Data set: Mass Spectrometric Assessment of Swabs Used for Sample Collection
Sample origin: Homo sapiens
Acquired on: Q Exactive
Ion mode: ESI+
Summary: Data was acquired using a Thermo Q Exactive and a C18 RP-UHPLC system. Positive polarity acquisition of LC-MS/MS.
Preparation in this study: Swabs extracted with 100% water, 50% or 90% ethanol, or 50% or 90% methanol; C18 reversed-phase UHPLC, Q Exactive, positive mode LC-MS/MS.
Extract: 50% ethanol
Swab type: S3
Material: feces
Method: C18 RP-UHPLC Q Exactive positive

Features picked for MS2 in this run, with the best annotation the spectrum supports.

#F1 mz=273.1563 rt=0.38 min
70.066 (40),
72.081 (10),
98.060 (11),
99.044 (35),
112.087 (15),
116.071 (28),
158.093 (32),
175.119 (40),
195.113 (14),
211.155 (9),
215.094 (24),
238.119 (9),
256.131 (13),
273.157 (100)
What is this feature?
Likely formula C11H20N4O4 ([M+H]+, ion C11H21N4O4+). Likely class: Carboxylic acids and derivatives. Confidence 0.94.
Possible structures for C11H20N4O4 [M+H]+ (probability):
- CC(=O)CCC(=O)NC(CCCNC(=N)N)C(=O)O (in silico) (12%)
- something else (88%)
Peak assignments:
- m/z 70.066 C4H8N+
- m/z 72.081 C4H10N+
- m/z 98.060 C5H8NO+ (loss of C6H13N3O3)
- m/z 99.044 C5H7O2+ (loss of C6H14N4O2)
- m/z 112.087 C5H10N3+ (loss of C6H11NO4)
- m/z 116.071 C5H10NO2+ (loss of C6H11N3O2)
- m/z 158.093 C6H12N3O2+ (loss of C5H9NO2)
- m/z 175.119 C6H15N4O2+ (loss of C5H6O2)
- m/z 195.113 C10H15N2O2+ (loss of CH6N2O2)
- m/z 211.155 C10H19N4O+ (loss of CH2O3)
- m/z 238.119 C11H16N3O3+ (loss of H2O + NH3)
- m/z 273.157 C11H21N4O4+ (precursor)

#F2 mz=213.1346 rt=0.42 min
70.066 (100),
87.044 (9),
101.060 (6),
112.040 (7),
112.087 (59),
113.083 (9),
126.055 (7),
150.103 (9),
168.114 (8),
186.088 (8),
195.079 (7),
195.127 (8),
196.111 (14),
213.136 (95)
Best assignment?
Composition C9H17N4O2+; not identified further. Confidence 0.99.
Peak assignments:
- m/z 70.066 C4H8N+ (loss of C5H9N3O2)
- m/z 87.044 C4H7O2+ (loss of C5H10N4)
- m/z 101.060 C5H9O2+ (loss of C4H8N4)
- m/z 112.040 C5H6NO2+ (loss of C4H11N3)
- m/z 112.087 C5H10N3+ (loss of C4H7NO2)
- m/z 113.083 C4H9N4+ (loss of C5H8O2)
- m/z 126.055 C6H8NO2+ (loss of C3H9N3)
- m/z 150.103 C8H12N3+ (loss of CH5NO2)
- m/z 168.114 C8H14N3O+ (loss of CH3NO)
- m/z 213.136 C9H17N4O2+ (precursor)

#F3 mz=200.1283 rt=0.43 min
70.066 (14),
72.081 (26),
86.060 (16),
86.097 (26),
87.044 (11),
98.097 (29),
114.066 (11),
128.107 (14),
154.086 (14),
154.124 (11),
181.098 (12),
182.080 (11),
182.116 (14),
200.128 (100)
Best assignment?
Composition C10H18NO3+; not identified further. Confidence 0.99.
Peak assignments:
- m/z 70.066 C4H8N+ (loss of C6H10O3)
- m/z 72.081 C4H10N+ (loss of C6H8O3)
- m/z 86.060 C4H8NO+ (loss of C6H10O2)
- m/z 86.097 C5H12N+ (loss of C5H6O3)
- m/z 87.044 C4H7O2+ (loss of C6H11NO)
- m/z 98.097 C6H12N+ (loss of C4H6O3)
- m/z 128.107 C7H14NO+ (loss of C3H4O2)
- m/z 154.086 C8H12NO2+ (loss of C2H6O)
- m/z 154.124 C9H16NO+ (loss of CH2O2)
- m/z 200.128 C10H18NO3+ (precursor)

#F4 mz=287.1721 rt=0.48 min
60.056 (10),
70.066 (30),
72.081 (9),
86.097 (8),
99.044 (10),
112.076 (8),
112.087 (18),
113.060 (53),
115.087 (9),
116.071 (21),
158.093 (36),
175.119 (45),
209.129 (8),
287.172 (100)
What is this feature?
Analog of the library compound (CCC=CC(=O)NC(CCCNC(=N)N)C(=O)O); mass difference +30.0106, +CH2O. That gives C12H22N4O4 ([M+H]+). The formula is firmer than the structure.
Peak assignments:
- m/z 70.066 C4H8N+
- m/z 72.081 C4H10N+
- m/z 99.044 C5H7O2+ (loss of C7H16N4O2)
- m/z 112.076 C6H10NO+ (loss of C6H13N3O3)
- m/z 112.087 C5H10N3+ (loss of C7H13NO4)
- m/z 113.060 C6H9O2+ (loss of C6H14N4O2)
- m/z 115.087 C5H11N2O+ (loss of C7H12N2O3)
- m/z 116.071 C5H10NO2+ (loss of C7H13N3O2)
- m/z 158.093 C6H12N3O2+ (loss of C6H11NO2)
- m/z 175.119 C6H15N4O2+ (loss of C6H8O2)
- m/z 209.129 C11H17N2O2+ (loss of CH6N2O2)
- m/z 287.172 C12H23N4O4+ (precursor)

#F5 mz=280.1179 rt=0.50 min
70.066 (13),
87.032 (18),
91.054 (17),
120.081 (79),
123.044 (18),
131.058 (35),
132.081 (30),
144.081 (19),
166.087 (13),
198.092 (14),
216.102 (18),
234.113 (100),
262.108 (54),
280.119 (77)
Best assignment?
Composition C14H18NO5+; not identified further. Likely class: Carboxylic acids and derivatives. Confidence 0.99.
Peak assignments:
- m/z 70.066 C4H8N+
- m/z 91.054 C7H7+ (loss of C7H11NO5)
- m/z 120.081 C8H10N+ (loss of C6H8O5)
- m/z 123.044 C7H7O2+ (loss of C7H11NO3)
- m/z 132.081 C9H10N+ (loss of C5H8O5)
- m/z 144.081 C10H10N+ (loss of C4H8O5)
- m/z 166.087 C9H12NO2+ (loss of C5H6O3)
- m/z 198.092 C13H12NO+ (loss of CH6O4)
- m/z 216.102 C13H14NO2+ (loss of CH2O2 + H2O)
- m/z 234.113 C13H16NO3+ (loss of CH2O2)
- m/z 262.108 C14H16NO4+ (loss of H2O)
- m/z 280.119 C14H18NO5+ (precursor)

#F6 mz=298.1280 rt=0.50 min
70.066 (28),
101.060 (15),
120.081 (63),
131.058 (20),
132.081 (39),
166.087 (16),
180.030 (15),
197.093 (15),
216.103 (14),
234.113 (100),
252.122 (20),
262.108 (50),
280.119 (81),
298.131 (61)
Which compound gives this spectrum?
No annotation.

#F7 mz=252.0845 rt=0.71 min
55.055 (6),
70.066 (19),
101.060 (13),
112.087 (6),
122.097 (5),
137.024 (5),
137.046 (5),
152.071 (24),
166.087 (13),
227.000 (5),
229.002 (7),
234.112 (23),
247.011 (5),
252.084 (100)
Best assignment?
Composition C10H15NNaO5+; not identified further. Another ion of the same compound would help confirm this. Confidence 0.92.
Peak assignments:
- m/z 55.055 C4H7+ (loss of C6H8NNaO5)
- m/z 70.066 C4H8N+ (loss of C6H7NaO5)
- m/z 101.060 C5H9O2+ (loss of C5H6NNaO3)
- m/z 122.097 C8H12N+ (loss of C2H3NaO5)
- m/z 137.024 C7H5O3+ (loss of C3H10NNaO2)
- m/z 152.071 C8H10NO2+ (loss of C2H5NaO3)
- m/z 166.087 C9H12NO2+ (loss of CH3NaO3)
- m/z 252.084 C10H15NNaO5+ (precursor)

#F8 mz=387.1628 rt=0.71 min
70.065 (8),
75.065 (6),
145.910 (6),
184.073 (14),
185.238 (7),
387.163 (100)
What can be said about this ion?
Unassigned.

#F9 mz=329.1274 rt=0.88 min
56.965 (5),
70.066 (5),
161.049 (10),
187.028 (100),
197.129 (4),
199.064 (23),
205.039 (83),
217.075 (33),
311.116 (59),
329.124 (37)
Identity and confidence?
No confident match or formula.

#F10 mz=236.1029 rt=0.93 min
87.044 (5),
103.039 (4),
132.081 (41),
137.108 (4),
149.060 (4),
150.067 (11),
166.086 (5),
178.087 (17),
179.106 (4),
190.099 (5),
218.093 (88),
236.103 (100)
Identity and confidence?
Likely formula C11H13N3O3 ([M+H]+, ion C11H14N3O3+). Confidence 0.84.
Peak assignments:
- m/z 87.044 C4H7O2+ (loss of C7H7N3O)
- m/z 103.039 C4H7O3+ (loss of C7H7N3)
- m/z 132.081 C9H10N+ (loss of C2H4N2O3)
- m/z 137.108 C8H13N2+ (loss of C3HNO3)
- m/z 149.060 C9H9O2+ (loss of C2H5N3O)
- m/z 150.067 C7H8N3O+ (loss of C4H6O2)
- m/z 166.086 C9H12NO2+ (loss of C2H2N2O)
- m/z 178.087 C10H12NO2+ (loss of CH2N2O)
- m/z 218.093 C11H12N3O2+ (loss of H2O)
- m/z 236.103 C11H14N3O3+ (precursor)

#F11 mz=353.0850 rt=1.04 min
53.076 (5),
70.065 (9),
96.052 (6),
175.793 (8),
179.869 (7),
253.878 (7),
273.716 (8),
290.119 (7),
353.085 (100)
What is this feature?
No annotation.

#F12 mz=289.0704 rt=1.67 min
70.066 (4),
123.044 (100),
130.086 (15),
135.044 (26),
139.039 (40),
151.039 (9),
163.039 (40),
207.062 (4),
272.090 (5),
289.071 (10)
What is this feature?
Likely formula C15H12O6 ([M+H]+, ion C15H13O6+). Confidence 0.96.
Possible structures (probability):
- O=C1Cc2c(O)cc(O)cc2OC1c1ccc(O)c(O)c1 as [M+H]+ (11%)
- Leucocyanidin, Oc1cc(O)c2c(c1)OC(c1ccc(O)c(O)c1)C(O)C2O as [M+H-H2O]+ (6%)
- something else (83%)
Peak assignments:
- m/z 123.044 C7H7O2+ (loss of C8H6O4)
- m/z 135.044 C8H7O2+ (loss of C7H6O4)
- m/z 139.039 C7H7O3+ (loss of C8H6O3)
- m/z 151.039 C8H7O3+ (loss of C7H6O3)
- m/z 163.039 C9H7O3+ (loss of C6H6O3)
- m/z 289.071 C15H13O6+ (precursor)

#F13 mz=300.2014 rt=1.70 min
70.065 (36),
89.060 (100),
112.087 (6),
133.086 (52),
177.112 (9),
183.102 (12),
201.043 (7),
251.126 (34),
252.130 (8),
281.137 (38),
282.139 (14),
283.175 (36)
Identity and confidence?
Composition C12H30NO7+; not identified further. Likely class: Organooxygen compounds. Confidence 1.00.
Peak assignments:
- m/z 89.060 C4H9O2+
- m/z 133.086 C6H13O3+ (loss of C6H17NO4)
- m/z 183.102 C10H15O3+ (loss of C2H15NO4)
- m/z 283.175 C12H27O7+ (loss of NH3)

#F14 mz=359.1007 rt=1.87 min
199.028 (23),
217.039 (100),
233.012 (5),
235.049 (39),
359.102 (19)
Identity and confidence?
Unassigned.

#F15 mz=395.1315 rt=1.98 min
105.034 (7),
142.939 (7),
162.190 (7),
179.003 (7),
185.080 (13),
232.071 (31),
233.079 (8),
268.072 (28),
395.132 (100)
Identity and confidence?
Syringin, COc1cc(C=CCO)cc(OC)c1OC1OC(CO)C(O)C(O)C1O or a close isomer (C17H24O9, [M+Na]+). Likely class: Organooxygen compounds. Confidence 0.97.
Possible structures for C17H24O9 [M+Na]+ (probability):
- Syringin, COc1cc(C=CCO)cc(OC)c1OC1OC(CO)C(O)C(O)C1O (97%)
- something else (3%)
Peak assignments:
- m/z 105.034 C7H5O+
- m/z 185.080 C9H13O4+
- m/z 232.071 C11H13NaO4+•
- m/z 233.079 C11H14NaO4+ (loss of C6H10O5)
- m/z 395.132 C17H24NaO9+ (precursor)

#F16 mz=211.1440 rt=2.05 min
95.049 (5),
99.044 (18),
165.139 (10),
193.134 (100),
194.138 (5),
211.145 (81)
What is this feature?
Likely formula C11H18N2O2 ([M+H]+, ion C11H19N2O2+). Confidence 0.99.
Possible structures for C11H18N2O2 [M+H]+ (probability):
- 8-(1H-imidazol-5-yl)octanoic acid, O=C(O)CCCCCCCc1cnc[nH]1 (49%)
- something else (51%)
Peak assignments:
- m/z 95.049 C6H7O+ (loss of C5H12N2O)
- m/z 99.044 C5H7O2+ (loss of C6H12N2)
- m/z 165.139 C10H17N2+ (loss of CH2O2)
- m/z 193.134 C11H17N2O+ (loss of H2O)
- m/z 211.145 C11H19N2O2+ (precursor)

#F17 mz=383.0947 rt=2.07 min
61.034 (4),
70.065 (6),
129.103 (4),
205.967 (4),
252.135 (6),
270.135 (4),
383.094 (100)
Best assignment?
No confident match or formula.

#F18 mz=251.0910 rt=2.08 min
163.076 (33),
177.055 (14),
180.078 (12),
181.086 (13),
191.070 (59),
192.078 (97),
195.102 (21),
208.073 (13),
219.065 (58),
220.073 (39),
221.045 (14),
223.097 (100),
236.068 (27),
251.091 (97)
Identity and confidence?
Composition C13H15O5+; not identified further. Confidence 1.00.
Peak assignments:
- m/z 163.076 C10H11O2+ (loss of C3H4O3)
- m/z 177.055 C10H9O3+ (loss of C3H6O2)
- m/z 180.078 C10H12O3+•
- m/z 181.086 C10H13O3+ (loss of C3H2O2)
- m/z 191.070 C11H11O3+ (loss of C2H4O2)
- m/z 192.078 C11H12O3+•
- m/z 195.102 C11H15O3+ (loss of C2O2)
- m/z 208.073 C11H12O4+•
- m/z 219.065 C12H11O4+ (loss of CH4O)
- m/z 220.073 C12H12O4+•
- m/z 221.045 C11H9O5+ (loss of C2H6)
- m/z 223.097 C12H15O4+ (loss of CO)
- m/z 236.068 C12H12O5+•
- m/z 251.091 C13H15O5+ (precursor)

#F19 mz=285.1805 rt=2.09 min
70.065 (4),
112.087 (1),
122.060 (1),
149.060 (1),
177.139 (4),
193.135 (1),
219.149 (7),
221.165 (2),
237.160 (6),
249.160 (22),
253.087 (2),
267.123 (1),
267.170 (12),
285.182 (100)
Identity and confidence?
Likely formula C14H24N2O4 ([M+H]+, ion C14H25N2O4+). Confidence 0.90.
Possible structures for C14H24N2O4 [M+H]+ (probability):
- CC(C)(C)CCc1cn2c(n1)C(O)C(O)C(O)C2CO (16%)
- CCCCCCc1cnc(C(O)C(O)C(O)CO)cn1 (in silico) (3%)
- something else (81%)
Peak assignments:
- m/z 70.065 C4H8N+
- m/z 122.060 C7H8NO+ (loss of C7H17NO3)
- m/z 149.060 C9H9O2+ (loss of C5H16N2O2)
- m/z 177.139 C11H17N2+ (loss of C3H8O4)
- m/z 193.135 C11H17N2O+ (loss of C3H8O3)
- m/z 219.149 C13H19N2O+ (loss of CH6O3)
- m/z 221.165 C13H21N2O+ (loss of CH2O2 + H2O)
- m/z 237.160 C13H21N2O2+ (loss of CH4O2)
- m/z 249.160 C14H21N2O2+ (loss of 2 H2O)
- m/z 267.170 C14H23N2O3+ (loss of H2O)
- m/z 285.182 C14H25N2O4+ (precursor)

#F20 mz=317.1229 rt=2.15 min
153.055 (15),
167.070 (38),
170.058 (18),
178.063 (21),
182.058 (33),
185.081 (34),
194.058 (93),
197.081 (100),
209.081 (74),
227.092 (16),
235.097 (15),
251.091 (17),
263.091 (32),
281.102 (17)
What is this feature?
Likely formula C14H20O8 ([M+H]+, ion C14H21O8+). Confidence 0.97.
Peak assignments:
- m/z 153.055 C8H9O3+ (loss of C6H12O5)
- m/z 167.070 C9H11O3+ (loss of C5H10O5)
- m/z 170.058 C8H10O4+•
- m/z 178.063 C10H10O3+•
- m/z 182.058 C9H10O4+•
- m/z 185.081 C9H13O4+ (loss of C5H8O4)
- m/z 194.058 C10H10O4+•
- m/z 197.081 C10H13O4+ (loss of C4H8O4)
- m/z 209.081 C11H13O4+ (loss of C3H8O4)
- m/z 227.092 C11H15O5+ (loss of C3H6O3)
- m/z 235.097 C13H15O4+ (loss of CH6O4)
- m/z 251.091 C13H15O5+ (loss of CH6O3)
- m/z 263.091 C14H15O5+ (loss of 3 H2O)
- m/z 281.102 C14H17O6+ (loss of 2 H2O)

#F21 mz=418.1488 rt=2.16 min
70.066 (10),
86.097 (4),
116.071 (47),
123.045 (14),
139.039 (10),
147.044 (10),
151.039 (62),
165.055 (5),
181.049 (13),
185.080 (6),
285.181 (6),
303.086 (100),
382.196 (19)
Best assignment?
Likely formula C21H23NO8 ([M+H]+, ion C21H24NO8+). Likely class: Flavonoids. Confidence 0.96.
Possible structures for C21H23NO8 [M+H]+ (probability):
- O=C(O)C1CCCN1Cc1c(O)cc(O)c2c1OC(c1ccc(O)c(O)c1)C(O)C2 (in silico) (17%)
- something else (83%)
Peak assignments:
- m/z 70.066 C4H8N+
- m/z 86.097 C5H12N+
- m/z 116.071 C5H10NO2+
- m/z 123.045 C7H7O2+
- m/z 139.039 C7H7O3+
- m/z 147.044 C9H7O2+
- m/z 151.039 C8H7O3+
- m/z 165.055 C9H9O3+
- m/z 181.049 C9H9O4+
- m/z 185.080 C9H13O4+
- m/z 303.086 C16H15O6+ (loss of C5H9NO2)

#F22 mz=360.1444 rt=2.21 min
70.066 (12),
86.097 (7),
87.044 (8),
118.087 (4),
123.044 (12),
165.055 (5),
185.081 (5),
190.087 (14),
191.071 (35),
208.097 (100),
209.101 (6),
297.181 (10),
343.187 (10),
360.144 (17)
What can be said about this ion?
Likely formula C19H21NO6 ([M+H]+, ion C19H22NO6+). Likely class: Flavonoids. Confidence 0.93.
Possible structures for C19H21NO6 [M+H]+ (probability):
- Oc1ccc(C2Oc3cc(O)c(C4CCCN4)c(O)c3CC2O)cc1O (in silico) (12%)
- Oc1ccc(C2Oc3c(c(O)cc(O)c3C3CCCN3)CC2O)cc1O (in silico) (3%)
- something else (85%)
Peak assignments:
- m/z 70.066 C4H8N+
- m/z 86.097 C5H12N+
- m/z 87.044 C4H7O2+
- m/z 118.087 C5H12NO2+
- m/z 123.044 C7H7O2+
- m/z 165.055 C9H9O3+ (loss of C10H13NO3)
- m/z 185.081 C9H13O4+ (loss of C10H9NO2)
- m/z 190.087 C11H12NO2+ (loss of C8H10O4)
- m/z 191.071 C11H11O3+ (loss of C8H11NO3)
- m/z 208.097 C11H14NO3+ (loss of C8H8O3)
- m/z 360.144 C19H22NO6+ (precursor)

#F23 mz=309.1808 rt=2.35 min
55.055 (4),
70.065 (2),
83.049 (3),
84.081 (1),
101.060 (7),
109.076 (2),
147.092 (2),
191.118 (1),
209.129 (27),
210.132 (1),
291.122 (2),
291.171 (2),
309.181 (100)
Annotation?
Tentative composition C16H25N2O4+. Confidence 0.58.
Peak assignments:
- m/z 55.055 C4H7+
- m/z 70.065 C4H8N+
- m/z 83.049 C5H7O+
- m/z 84.081 C5H10N+
- m/z 101.060 C5H9O2+
- m/z 109.076 C6H9N2+
- m/z 147.092 C9H11N2+ (loss of C7H14O4)
- m/z 191.118 C11H15N2O+ (loss of C5H10O3)
- m/z 209.129 C11H17N2O2+ (loss of C5H8O2)
- m/z 291.171 C16H23N2O3+ (loss of H2O)
- m/z 309.181 C16H25N2O4+ (precursor)

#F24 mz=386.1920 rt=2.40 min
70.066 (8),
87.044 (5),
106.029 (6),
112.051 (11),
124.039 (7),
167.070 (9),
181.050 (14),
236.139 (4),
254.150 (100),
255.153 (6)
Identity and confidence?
Likely formula C17H27N3O7 ([M+H]+, ion C17H28N3O7+). Confidence 0.93.
Peak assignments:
- m/z 70.066 C4H8N+
- m/z 87.044 C4H7O2+
- m/z 106.029 C6H4NO+
- m/z 112.051 C4H6N3O+
- m/z 124.039 C6H6NO2+
- m/z 167.070 C9H11O3+
- m/z 181.050 C9H9O4+
- m/z 236.139 C12H18N3O2+ (loss of C5H10O5)
- m/z 254.150 C12H20N3O3+ (loss of C5H8O4)

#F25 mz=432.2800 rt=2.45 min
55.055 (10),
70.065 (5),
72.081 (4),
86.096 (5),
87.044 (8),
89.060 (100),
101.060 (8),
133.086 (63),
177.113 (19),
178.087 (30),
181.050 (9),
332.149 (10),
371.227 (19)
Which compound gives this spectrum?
Composition C18H42NO10+; not identified further. Likely class: Organooxygen compounds. Confidence 1.00.
Peak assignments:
- m/z 55.055 C4H7+
- m/z 87.044 C4H7O2+
- m/z 89.060 C4H9O2+
- m/z 101.060 C5H9O2+
- m/z 133.086 C6H13O3+
- m/z 177.113 C8H17O4+
- m/z 178.087 C10H12NO2+
- m/z 181.050 C9H9O4+
- m/z 371.227 C16H35O9+ (loss of C2H7NO)

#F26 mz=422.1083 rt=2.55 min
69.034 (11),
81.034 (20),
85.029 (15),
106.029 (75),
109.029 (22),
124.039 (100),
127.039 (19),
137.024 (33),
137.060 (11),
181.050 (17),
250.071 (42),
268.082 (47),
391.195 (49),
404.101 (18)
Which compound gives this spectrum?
Likely formula C19H19NO10 ([M+H]+, ion C19H20NO10+). Confidence 0.97.
Peak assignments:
- m/z 69.034 C4H5O+
- m/z 81.034 C5H5O+
- m/z 85.029 C4H5O2+
- m/z 106.029 C6H4NO+
- m/z 109.029 C6H5O2+
- m/z 124.039 C6H6NO2+
- m/z 127.039 C6H7O3+
- m/z 137.024 C7H5O3+
- m/z 137.060 C8H9O2+
- m/z 181.050 C9H9O4+
- m/z 250.071 C12H12NO5+ (loss of C7H8O5)
- m/z 268.082 C12H14NO6+ (loss of C7H6O4)

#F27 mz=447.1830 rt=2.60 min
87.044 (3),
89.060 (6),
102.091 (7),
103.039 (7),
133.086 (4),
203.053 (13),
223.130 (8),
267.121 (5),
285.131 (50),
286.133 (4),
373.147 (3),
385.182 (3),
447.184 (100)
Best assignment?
Likely formula C18H32O11 ([M+Na]+, ion C18H32NaO11+). Confidence 0.97.
Peak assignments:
- m/z 87.044 C4H7O2+
- m/z 89.060 C4H9O2+
- m/z 103.039 C4H7O3+
- m/z 133.086 C6H13O3+
- m/z 203.053 C6H12NaO6+
- m/z 223.130 C11H20NaO3+
- m/z 267.121 C12H20NaO5+ (loss of C6H12O6)
- m/z 285.131 C12H22NaO6+ (loss of C6H10O5)
- m/z 373.147 C15H26NaO9+ (loss of C3H6O2)
- m/z 385.182 C17H30NaO8+ (loss of CH2O3)
- m/z 447.184 C18H32NaO11+ (precursor)

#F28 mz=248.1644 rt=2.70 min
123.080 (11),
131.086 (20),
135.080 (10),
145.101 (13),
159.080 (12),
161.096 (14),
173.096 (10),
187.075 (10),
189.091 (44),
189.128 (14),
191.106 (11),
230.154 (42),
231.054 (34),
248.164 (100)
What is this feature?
Composition C15H22NO2+; not identified further. Confidence 1.00.
Peak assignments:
- m/z 123.080 C8H11O+ (loss of C7H11NO)
- m/z 131.086 C10H11+ (loss of C5H11NO2)
- m/z 135.080 C9H11O+ (loss of C6H11NO)
- m/z 145.101 C11H13+ (loss of C4H9NO2)
- m/z 159.080 C11H11O+ (loss of C4H11NO)
- m/z 161.096 C11H13O+ (loss of C4H9NO)
- m/z 173.096 C12H13O+ (loss of C3H9NO)
- m/z 189.091 C12H13O2+ (loss of C3H9N)
- m/z 189.128 C13H17O+ (loss of C2H5NO)
- m/z 191.106 C12H15O2+ (loss of C3H7N)
- m/z 230.154 C15H20NO+ (loss of H2O)
- m/z 248.164 C15H22NO2+ (precursor)

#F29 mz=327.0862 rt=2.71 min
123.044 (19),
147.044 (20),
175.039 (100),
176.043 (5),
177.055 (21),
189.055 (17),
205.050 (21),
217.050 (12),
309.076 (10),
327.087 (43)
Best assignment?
Composition C18H15O6+; not identified further. Likely class: Flavonoids. Confidence 1.00.
Peak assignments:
- m/z 123.044 C7H7O2+
- m/z 147.044 C9H7O2+ (loss of C9H8O4)
- m/z 175.039 C10H7O3+ (loss of C8H8O3)
- m/z 177.055 C10H9O3+ (loss of C8H6O3)
- m/z 189.055 C11H9O3+ (loss of C7H6O3)
- m/z 205.050 C11H9O4+ (loss of C7H6O2)
- m/z 217.050 C12H9O4+ (loss of C6H6O2)
- m/z 309.076 C18H13O5+ (loss of H2O)
- m/z 327.087 C18H15O6+ (precursor)

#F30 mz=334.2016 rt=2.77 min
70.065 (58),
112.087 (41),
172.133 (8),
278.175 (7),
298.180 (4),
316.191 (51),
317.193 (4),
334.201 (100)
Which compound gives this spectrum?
Likely formula C19H27NO4 ([M+H]+, ion C19H28NO4+). Confidence 0.94.
Possible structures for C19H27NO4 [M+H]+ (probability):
- Drotebanol, COc1ccc2c(c1OC)C13CCN(C)C(C2)C1(O)CCC(O)C3 (41%)
- Methiosetin, CC(O)C1C(=O)C(=C(O)C2C(C)C=CC3CCCCC32)C(=O)N1C (14%)
- something else (45%)
Peak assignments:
- m/z 70.065 C4H8N+
- m/z 172.133 C9H18NO2+ (loss of C10H10O2)
- m/z 278.175 C16H24NO3+ (loss of C3H4O)
- m/z 298.180 C19H24NO2+ (loss of 2 H2O)
- m/z 316.191 C19H26NO3+ (loss of H2O)
- m/z 334.201 C19H28NO4+ (precursor)

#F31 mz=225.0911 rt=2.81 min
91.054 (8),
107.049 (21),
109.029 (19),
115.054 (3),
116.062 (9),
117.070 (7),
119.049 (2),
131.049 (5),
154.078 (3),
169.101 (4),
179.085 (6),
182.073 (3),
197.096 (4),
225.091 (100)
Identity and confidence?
Composition C15H13O2+; not identified further. Confidence 1.00.
Peak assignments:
- m/z 91.054 C7H7+ (loss of C8H6O2)
- m/z 107.049 C7H7O+ (loss of C8H6O)
- m/z 109.029 C6H5O2+ (loss of C9H8)
- m/z 115.054 C9H7+ (loss of C6H6O2)
- m/z 116.062 C9H8+•
- m/z 117.070 C9H9+ (loss of C6H4O2)
- m/z 119.049 C8H7O+ (loss of C7H6O)
- m/z 131.049 C9H7O+ (loss of C6H6O)
- m/z 154.078 C12H10+•
- m/z 169.101 C13H13+ (loss of C2O2)
- m/z 179.085 C14H11+ (loss of CH2O2)
- m/z 182.073 C13H10O+•
- m/z 197.096 C14H13O+ (loss of CO)
- m/z 225.091 C15H13O2+ (precursor)

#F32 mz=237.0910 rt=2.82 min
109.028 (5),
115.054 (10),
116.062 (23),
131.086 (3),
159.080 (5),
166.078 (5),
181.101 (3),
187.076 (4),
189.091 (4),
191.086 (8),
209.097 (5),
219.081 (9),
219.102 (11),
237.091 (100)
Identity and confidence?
Composition C16H13O2+; not identified further. Confidence 0.99.
Peak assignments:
- m/z 109.028 C6H5O2+ (loss of C10H8)
- m/z 115.054 C9H7+ (loss of C7H6O2)
- m/z 116.062 C9H8+•
- m/z 166.078 C13H10+•
- m/z 181.101 C14H13+ (loss of C2O2)
- m/z 187.076 C12H11O2+ (loss of C4H2)
- m/z 191.086 C15H11+ (loss of CH2O2)
- m/z 209.097 C15H13O+ (loss of CO)
- m/z 219.081 C16H11O+ (loss of H2O)
- m/z 237.091 C16H13O2+ (precursor)

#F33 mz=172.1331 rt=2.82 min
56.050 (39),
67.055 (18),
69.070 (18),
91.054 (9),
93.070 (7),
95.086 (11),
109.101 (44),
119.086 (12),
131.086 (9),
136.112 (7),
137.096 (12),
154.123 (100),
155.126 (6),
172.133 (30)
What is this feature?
Composition C9H18NO2+; not identified further. May be an in-source fragment. Confidence 1.00.
Peak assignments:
- m/z 56.050 C3H6N+ (loss of C6H12O2)
- m/z 67.055 C5H7+ (loss of C4H11NO2)
- m/z 69.070 C5H9+ (loss of C4H9NO2)
- m/z 91.054 C7H7+ (loss of C2H11NO2)
- m/z 93.070 C7H9+ (loss of C2H9NO2)
- m/z 95.086 C7H11+ (loss of C2H7NO2)
- m/z 109.101 C8H13+ (loss of CH5NO2)
- m/z 119.086 C9H11+ (loss of 2 H2O + NH3)
- m/z 136.112 C9H14N+ (loss of 2 H2O)
- m/z 137.096 C9H13O+ (loss of H2O + NH3)
- m/z 154.123 C9H16NO+ (loss of H2O)
- m/z 172.133 C9H18NO2+ (precursor)
